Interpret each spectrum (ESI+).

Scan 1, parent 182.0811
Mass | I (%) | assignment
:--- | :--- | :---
182.081 | 100 | C9H12NO3+ precursor
96.044 | 93 | C5H6NO+ loss of C4H6O2
87.044 | 83 | C4H7O2+ loss of C5H5NO
164.071 | 32 | C9H10NO2+ loss of H2O
122.060 | 29 | C7H8NO+ loss of C2H4O2
154.035 | 17 | 
136.076 | 13 | C8H10NO+ loss of CH2O2
131.019 | 12 | 
158.974 | 8 | 
95.049 | 8 | C6H7O+ loss of C3H5NO2
123.044 | 8 | C7H7O2+ loss of C2H5NO
110.060 | 6 | C6H8NO+ loss of C3H4O2
177.025 | 5 | 
119.018 | 4 | 
56.965 | 4 | 
124.039 | 3 | 
149.030 | 3 | 
172.046 | 3 | 
What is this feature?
Ion formula C9H12NO3+; adduct and structure open. (p = 1.00). Retention time: 21 s.
Chance of each structure for C9H11NO3 [M+H]+: 4-(4-oxo-1-pyridinyl)butanoic acid, O=C(O)CCCn1ccc(=O)cc1 0.06; 4-(2-oxo-1-pyridinyl)butanoic acid, O=C(O)CCCn1ccccc1=O 0.04; O=C([O-])CCC[n+]1cccc(O)c1 (in silico) 0.04; not listed 0.86

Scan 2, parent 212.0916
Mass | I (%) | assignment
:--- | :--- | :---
126.055 | 100 | C6H8NO2+ loss of C4H6O2
87.044 | 68 | C4H7O2+ loss of C6H7NO2
212.092 | 62 | C10H14NO4+ precursor
194.081 | 14 | C10H12NO3+ loss of H2O
70.065 | 4 | C4H8N+ loss of C6H6O4
176.071 | 4 | 
152.071 | 3 | 
166.086 | 3 | 
127.059 | 3 | 
112.087 | 3 | 
194.045 | 2 | 
108.044 | 2 | 
Which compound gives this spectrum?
Likely formula C10H13NO4 ([M+H]+, ion C10H14NO4+). (p = 0.91). Retention time: 22 s.
Chance of each structure for C10H13NO4 [M+H]+: 4-(3-hydroxy-2-methyl-4-oxo-1-pyridinyl)butanoic acid, Cc1c(O)c(=O)ccn1CCCC(=O)O 0.12; 4-[5-hydroxy-2-(hydroxymethyl)pyridin-1-ium-1-yl]butanoate, O=C([O-])CCC[n+]1cc(O)ccc1CO 0.04; not listed 0.84

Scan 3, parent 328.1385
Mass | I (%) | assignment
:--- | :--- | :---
310.128 | 100 | C15H20NO6+ loss of H2O
328.140 | 53 | C15H22NO7+ precursor
252.087 | 36 | C12H14NO5+ loss of C3H8O2
250.108 | 34 | C13H16NO4+ loss of C2H6O3
292.117 | 23 | C15H18NO5+ loss of 2 H2O
192.066 | 22 | C10H10NO3+ loss of C5H12O4
174.092 | 22 | C11H12NO+ loss of C4H10O6
232.097 | 19 | C13H14NO3+ loss of C2H8O4
274.107 | 18 | C15H16NO4+ loss of 3 H2O
256.098 | 16 | C15H14NO3+ loss of H8O4
214.086 | 16 | C13H12NO2+ loss of C2H10O5
216.066 | 14 | C12H10NO3+ loss of C3H12O4
311.130 | 11 | 
188.072 | 10 | 
172.952 | 10 | 
170.061 | 9 | C11H8NO+ loss of C4H14O6
85.029 | 9 | C4H5O2+
70.066 | 9 | C4H8N+
Annotation?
Likely formula C15H21NO7 ([M+H]+, ion C15H22NO7+). (p = 0.94). Retention time: 22 s.
Chance of each structure for C15H21NO7 [M+H]+: O=CC(NC(Cc1ccccc1)C(=O)O)C(O)C(O)C(O)CO 0.06; CC(=O)C=CC1=C(CCC(O)C(O)C(O)CO)CC(=O)NC1=O 0.04; not listed 0.90

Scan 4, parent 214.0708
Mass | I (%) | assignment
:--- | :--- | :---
214.071 | 100 | C9H12NO5+ precursor
128.034 | 45 | C5H6NO3+ loss of C4H6O2
87.044 | 43 | C4H7O2+ loss of C5H5NO3
70.066 | 21 | C4H8N+ loss of C5H4O5
184.061 | 17 | C8H10NO4+ loss of CH2O
152.071 | 17 | C8H10NO2+ loss of CH2O3
126.055 | 12 | C6H8NO2+ loss of C3H4O3
170.045 | 11 | C7H8NO4+ loss of C2H4O
112.087 | 10 | 
156.102 | 8 | 
127.058 | 8 | 
196.061 | 7 | C9H10NO4+ loss of H2O
113.964 | 6 | 
56.965 | 5 | 
168.065 | 5 | C8H10NO3+ loss of CH2O2
88.048 | 4 | 
178.050 | 3 | C9H8NO3+ loss of 2 H2O
166.050 | 3 | C8H8NO3+ loss of CH4O2
What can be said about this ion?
Likely formula C9H11NO5 ([M+H]+, ion C9H12NO5+). (p = 0.75). Retention time: 21 s.

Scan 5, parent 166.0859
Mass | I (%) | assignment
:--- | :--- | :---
166.086 | 100 | C9H12NO2+ precursor
148.076 | 24 | C9H10NO+ loss of H2O
96.044 | 24 | C5H6NO+ loss of C4H6O
71.049 | 18 | C4H7O+ loss of C5H5NO
120.081 | 4 | C8H10N+ loss of CH2O2
106.065 | 4 | C7H8N+ loss of C2H4O2
119.019 | 2 | 
123.044 | 2 | C7H7O2+ loss of C2H5N
108.044 | 2 | C6H6NO+ loss of C3H6O
56.965 | 2 | 
122.060 | 2 | C7H8NO+ loss of C2H4O
161.012 | 2 | 
131.019 | 2 | 
80.050 | 1 | C5H6N+ loss of C4H6O2
87.044 | 1 | C4H7O2+ loss of C5H5N
161.030 | 1 | 
138.055 | 1 | C7H8NO2+ loss of C2H4
70.065 | 1 | C4H8N+ loss of C5H4O2
What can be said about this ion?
Ion formula C9H12NO2+; adduct and structure open. (p = 0.99). Retention time: 20 s.

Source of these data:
Acquired on: Q Exactive
Sample: method: C18 RP-UHPLC Q Exactive positive; run type: blank
Project: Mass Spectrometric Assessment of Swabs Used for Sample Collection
